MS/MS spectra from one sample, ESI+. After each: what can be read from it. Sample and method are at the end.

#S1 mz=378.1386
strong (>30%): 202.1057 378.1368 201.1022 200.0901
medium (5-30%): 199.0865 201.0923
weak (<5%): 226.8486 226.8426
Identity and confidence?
Unassigned. Energy setting: 30.

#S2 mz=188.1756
strong (>30%): 84.0809 [C5H10N+] 188.1756 [precursor] 85.0649 [C5H9O+]
medium (5-30%): 171.1492 [C9H19N2O+] 144.1131 [C6H14N3O+] 114.0913 [C6H12NO+] 67.0543 [C5H7+] 60.0557 144.1382 [C8H18NO+]
weak (<5%): 58.0652 [C3H8N+] 72.0808 [C4H10N+] 112.1121 [C7H14N+] 100.0757 57.0699 102.0914 72.0445
What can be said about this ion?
The ion is C9H22N3O+. Energy setting: 30.

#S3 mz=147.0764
strong (>30%): 88.0394 [C3H6NO2+] 147.0766 [precursor]
medium (5-30%): 130.0498 [C5H8NO3+] 112.0393 [C5H6NO2+] 87.0554 [C3H7N2O+] 60.0444 [C2H6NO+] 123.9643
weak (<5%): 101.0791 70.0288 [C3H4NO+] 84.0445 [C4H6NO+] 129.0659 [C5H9N2O2+]
Identity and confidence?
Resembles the [M+H]+ spectrum of a known compound (CC(O)CNC(CC(N)=O)C(=O)O, m/z 191.1026); the precursor differs by -C2H4O. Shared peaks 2, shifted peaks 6. That gives C5H10N2O3 ([M+H]+). The formula is firmer than the structure. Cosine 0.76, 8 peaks. Energy setting: 30.

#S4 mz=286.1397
strong (>30%): 286.1393 [precursor] 70.0652 [C4H8N+] 127.0866 [C6H11N2O+] 189.0869 [C7H13N2O4+] 155.0815 [C7H11N2O2+] 86.0601 [C4H8NO+]
medium (5-30%): 116.0706 [C5H10NO2+] 173.0920 [C7H13N2O3+] 85.0285 [C4H5O2+] 132.0655 [C5H10NO3+] 197.0532 226.8559 268.0906 84.0445 [C4H6NO+] 226.8491 171.0764 [C7H11N2O3+]
weak (<5%): 241.2356 114.0549 [C5H8NO2+] 143.0815 [C6H11N2O2+] 156.0764 [C6H10N3O2+] 229.1180 [C10H17N2O4+] 226.8402
What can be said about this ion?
The ion is C12H20N3O5+. Energy setting: 30.

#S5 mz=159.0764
strong (>30%): 70.0652 [C4H8N+] 159.0763 [precursor] 113.0709 [C5H9N2O+]
medium (5-30%): 114.0549 [C5H8NO2+] 115.0865 [C5H11N2O+] 100.0757 [C5H10NO+]
weak (<5%): 116.0705 83.0492 86.0601
Best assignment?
The ion is C6H11N2O3+. Energy setting: 30.

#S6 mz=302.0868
strong (>30%): 126.0549 [C6H8NO2+]
medium (5-30%): 302.0871 [precursor]
weak (<5%): 226.8487
What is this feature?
The ion is C12H16NO8+. Energy setting: 30.

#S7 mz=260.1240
strong (>30%): 114.0661 [C4H8N3O+] 86.0601 [C4H8NO+] 143.0814 [C6H11N2O2+] 171.0763 [C7H11N2O3+] 84.0808 [C5H10N+] 127.0501 [C5H7N2O2+]
medium (5-30%): 203.1024 [C8H15N2O4+] 260.1237 [precursor] 128.0533 81.0448 [C4H5N2+] 116.0705 70.0652 [C4H8N+] 147.1126 [C6H15N2O2+] 82.0481
weak (<5%): 130.0861 [C6H12NO2+] 147.0764 [C5H11N2O3+] 128.0473 109.0760 [C6H9N2+] 130.0497 [C5H8NO3+] 242.1147 226.8492 182.0921
Annotation?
Likely formula C10H17N3O5 ([M+H]+, ion C10H18N3O5+). Likely class: Carboxylic acids and derivatives. Energy setting: 30.
Ranked candidates for C10H17N3O5 [M+H]+: CC(NC(=O)C1CC(O)CN1C(=O)CN)C(=O)O: 8%; Hydroxyprolyl-Glutamine, NC(=O)CCC(NC(=O)C1CC(O)CN1)C(=O)O: 4%; something else: 88%

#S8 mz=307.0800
strong (>30%): 307.0804 [precursor]
medium (5-30%): 170.0214 [C5H9KNO3+] 226.8455
weak (<5%): 226.8410 226.8563 104.1070 [C5H14NO+]
What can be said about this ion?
The ion is C11H16KN4O4+. Another ion of the same compound would help confirm this. Energy setting: 30.

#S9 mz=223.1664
strong (>30%): 223.1664 [precursor] 164.1181 [C9H14N3+]
medium (5-30%): 181.1447 [C9H17N4+]
weak (<5%): 105.0698 206.1398 [C10H16N5+] 70.0652 [C4H8N+] 134.0963 112.0869 [C5H10N3+] 122.0963 206.1172 137.0821 [C6H9N4+] 110.0712 [C5H8N3+] 206.1024 160.1120 58.0652 149.0232 84.0808
What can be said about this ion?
Likely formula C10H18N6 ([M+H]+, ion C10H19N6+). Energy setting: 30.

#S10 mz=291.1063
strong (>30%): 291.1064 [precursor] 154.0475 [C5H9NNaO3+]
medium (5-30%): 132.0531 [C5H7N3Na+]
weak (<5%): 178.0586 [C6H9N3NaO2+] 226.8492 226.8450 226.8529 245.1008
Best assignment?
The ion is C11H16N4NaO4+. Energy setting: 30.

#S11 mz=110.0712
strong (>30%): 110.0712 [precursor]
medium (5-30%): 93.0448 [C5H5N2+] 83.0605 [C4H7N2+] 92.0166
weak (<5%): 82.0652 59.0730 58.0652
What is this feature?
The ion is C5H8N3+. May be an in-source fragment. Energy setting: 30.

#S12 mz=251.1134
strong (>30%): 110.0712 [C5H8N3+]
medium (5-30%): 223.1189 [C10H15N4O2+] 251.1142 [precursor] 114.0549 [C5H8NO2+] 187.0865
weak (<5%): 154.0475 164.0818 72.0445 215.0812 226.8569
Identity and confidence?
The ion is C11H15N4O3+. Energy setting: 30.

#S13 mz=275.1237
strong (>30%): 113.0708 [C5H9N2O+] 275.1235 [precursor]
medium (5-30%): 95.0604 [C5H7N2+]
Annotation?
Likely formula C11H18N2O6 ([M+H]+, ion C11H19N2O6+). Energy setting: 30.
Ranked candidates for C11H18N2O6 [M+H]+: OCC1OC(OCCc2cnc[nH]2)C(O)C(O)C1O (in silico): 20%; something else: 80%

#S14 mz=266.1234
strong (>30%): 248.1128 [C10H18NO6+] 104.1070 [C5H14NO+] 266.1240 [precursor]
medium (5-30%): 98.0601 [C5H8NO+] 230.1022 [C10H16NO5+] 84.0808 [C5H10N+] 87.0441 [C4H7O2+] 116.0705 [C5H10NO2+] 97.0284 [C5H5O2+] 86.0601 [C4H8NO+] 182.0810 [C9H12NO3+] 130.0860 [C6H12NO2+] 85.0284 [C4H5O2+] 137.1073 73.0285 [C3H5O2+] 128.0706 [C6H10NO2+]
weak (<5%): 212.0914 [C10H14NO4+] 99.0441 [C5H7O2+] 104.0706 127.0388 194.0812 226.8563
Annotation?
Likely formula C10H19NO7 ([M+H]+, ion C10H20NO7+). Likely class: Carboxylic acids and derivatives. Energy setting: 30.
Ranked candidates for C10H19NO7 [M+H]+: 1-[(3-carboxypropyl)amino]-1-deoxy-fructofuranose, O=C(O)CCCNCC1(O)OC(CO)C(O)C1O: 15%; O=C(O)CCCNCC1(O)OCC(O)C(O)C1O: 6%; something else: 79%

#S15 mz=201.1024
strong (>30%): 201.1021 [precursor]
medium (5-30%): 160.0757 [C10H10NO+]
weak (<5%): 184.0757 [C12H10NO+] 68.0495 [C4H6N+] 186.0788 [C11H10N2O+•] 142.0517 141.0480 158.0600 [C10H8NO+]
Identity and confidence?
Neutral formula C12H12N2O ([M+H]+); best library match Harmalol, SMILES CC1=NCCc2c1[nH]c1cc(O)ccc21. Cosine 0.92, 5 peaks. Energy setting: 30.

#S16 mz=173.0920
strong (>30%): 127.0865 [C6H11N2O+] 84.0809 [C5H10N+] 173.0919 [precursor] 70.0652 [C4H8N+]
medium (5-30%): 129.1022 [C6H13N2O+] 156.1019 116.0706 [C5H10NO2+] 114.0549 [C5H8NO2+]
weak (<5%): 86.0601 [C4H8NO+] 114.1025 130.0862 82.0652 127.0502 58.0652 155.0814 101.1074 68.0495 125.0709 128.0703 110.0965
What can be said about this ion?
The ion is C7H13N2O3+. Another ion of the same compound would help confirm this. Energy setting: 30.

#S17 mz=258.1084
strong (>30%): 183.0763 [C8H11N2O3+] 258.1085 [precursor] 155.0815 [C7H11N2O2+] 109.0760 [C6H9N2+]
medium (5-30%): 84.0808 [C5H10N+] 129.1022 [C6H13N2O+] 128.0705 [C6H10NO2+] 84.0445 [C4H6NO+] 212.1028 [C9H14N3O3+] 137.0709 [C7H9N2O+] 130.0862 [C6H12NO2+] 104.1069
weak (<5%): 226.8440 147.1127 240.1342 102.0549 86.0601 226.8495 83.0604 127.0501 157.0971 226.8581
Best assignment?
The ion is C10H16N3O5+. Energy setting: 30.

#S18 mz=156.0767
strong (>30%): 110.0712 [C5H8N3+] 156.0767 [precursor]
medium (5-30%): 84.0809 138.0549 95.0604 [C5H7N2+] 83.0605 [C4H7N2+]
weak (<5%): 114.0661 93.0448 [C5H5N2+] 85.0761 72.0807
Best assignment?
Tentative: histidine (C6H9N3O2, [M+H]+), NC(Cc1cnc[nH]1)C(=O)O, or a close isomer. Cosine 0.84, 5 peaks. Energy setting: 30.

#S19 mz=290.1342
strong (>30%): 72.0809 [C4H10N+] 290.1350 [precursor] 118.0863 [C5H12NO2+] 173.0557 [C6H9N2O4+] 226.1186 [C10H16N3O3+] 145.0608 [C5H9N2O3+] 129.1022 [C6H13N2O+]
medium (5-30%): 70.0288 [C3H4NO+] 272.1243 [C11H18N3O5+] 127.0502 [C5H7N2O2+] 175.1077 [C7H15N2O3+] 74.0238 [C2H4NO2+] 84.0808 [C5H10N+] 154.0475 254.1137 [C11H16N3O4+] 231.0977 [C9H15N2O5+] 244.1286 [C10H18N3O4+] 99.0553 [C4H7N2O+] 196.0605 [C9H10NO4+] 84.0445 [C4H6NO+] 226.8481 128.0343 [C5H6NO3+]
What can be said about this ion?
Likely formula C11H19N3O6 ([M+H]+, ion C11H20N3O6+). Energy setting: 30.
Ranked candidates for C11H19N3O6 [M+H]+: Asp-Gly-Val, CC(C)C(NC(=O)CNC(=O)C(N)CC(=O)O)C(=O)O: 14%; CC(C)C(NC(=O)CNC(=O)CC(N)C(=O)O)C(=O)O (in silico): 4%; something else: 82%

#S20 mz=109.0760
strong (>30%): 109.0760 [precursor]
medium (5-30%): 68.0495 [C4H6N+]
weak (<5%): 82.0652 [C5H8N+] 67.0417 81.0448 [C4H5N2+] 41.0386 [C3H5+]
Annotation?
The ion is C6H9N2+. Energy setting: 30.

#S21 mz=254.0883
strong (>30%): 254.0882 [precursor] 182.0672 [C6H8N5O2+] 154.0723 [C5H8N5O+]
medium (5-30%): 181.0594 [C6H7N5O2+•]
weak (<5%): 84.0809 [C5H10N+] 226.8490 146.0713 191.1179 236.0773 126.0773 152.0567 209.1284 236.1033 206.0672 226.1187
Best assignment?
Likely formula C9H11N5O4 ([M+H]+, ion C9H12N5O4+). Energy setting: 30.

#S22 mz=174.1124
strong (>30%): 174.1123 [precursor]
medium (5-30%): 85.0649 [C5H9O+] 67.0543 [C5H7+] 114.0549 [C5H8NO2+] 130.1226 [C7H16NO+] 70.0652 [C4H8N+] 57.0699 [C4H9+] 84.0808 [C5H10N+] 82.0652 [C5H8N+] 117.0739 128.0706 [C6H10NO2+] 46.0651 [C2H8N+]
weak (<5%): 159.0679 128.1070 [C7H14NO+] 71.0492 [C4H7O+] 43.0178 [C2H3O+] 116.0706 [C5H10NO2+] 138.0742 96.0638 83.0492 [C5H7O+] 129.0546 [C6H9O3+] 57.0335 [C3H5O+]
Best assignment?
The ion is C8H16NO3+. Energy setting: 30.

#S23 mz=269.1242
strong (>30%): 110.0712 [C5H8N3+ histidine immonium] 269.1245 [precursor] 156.0767 [C6H10N3O2+]
medium (5-30%): 84.0808 140.0706 114.0549 [C5H8NO2+] 72.0444 [C3H6NO+] 223.1189 [C10H15N4O2+] 123.0552 251.1138 [C11H15N4O3+] 130.0862
weak (<5%): 224.1279 95.0603 [C5H7N2+] 164.0818 [C8H10N3O+] 226.8489 210.0871 [C9H12N3O3+]
What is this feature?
[M+H]+ of N-Acetyl-L-carnosine (C11H16N4O4); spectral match. CC(=O)NCCC(=O)NC(Cc1cnc[nH]1)C(=O)O. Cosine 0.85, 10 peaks. Energy setting: 30.

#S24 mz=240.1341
strong (>30%): 240.1345 [precursor] 97.0760 [C5H9N2+]
medium (5-30%): 126.1025 [C6H12N3+] 109.0760 [C6H9N2+] 96.0682 196.1443 [C10H18N3O+] 194.1286 124.0868 [C6H10N3+] 125.0947 110.0713 [C5H8N3+] 111.0917 [C6H11N2+] 195.1492 138.1026 [C7H12N3+] 84.0808 182.0925 [C8H12N3O2+] 100.0756 [C5H10NO+] 170.0923 [C7H12N3O2+]
weak (<5%): 95.0604 [C5H7N2+] 153.0660 [C7H9N2O2+] 83.0604 [C4H7N2+] 226.8550 149.1073 [C9H13N2+]
What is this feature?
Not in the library, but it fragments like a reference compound (CC(=O)CC(C)NC(Cc1cncn1C)C(=O)O) offset by -14.0157 = -CH2. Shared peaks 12, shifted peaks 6. That gives C11H17N3O3 ([M+H]+). Most simply one CH2 fewer (demethylated form or lower homolog), position undetermined. The scaffold is a hypothesis. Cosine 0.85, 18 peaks. Energy setting: 30.

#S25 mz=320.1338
strong (>30%): 320.1339 [precursor] 85.0285 [C4H5O2+] 144.1018 [C7H14NO2+]
medium (5-30%): 58.0652 [C3H8N+] 72.0808 [C4H10N+] 187.1076 302.1231 [C13H20NO7+] 98.0964 [C6H12N+] 69.0336 [C4H5O+] 59.0730
weak (<5%): 60.0808 [C3H10N+] 188.1183 174.0549 [C10H8NO2+] 226.8504 97.0285 [C5H5O2+] 215.1022 113.0234 [C5H5O3+] 226.8543 84.0808 [C5H10N+] 226.8435 74.0600 144.0656
Which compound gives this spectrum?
The ion is C13H22NO8+. Energy setting: 30.
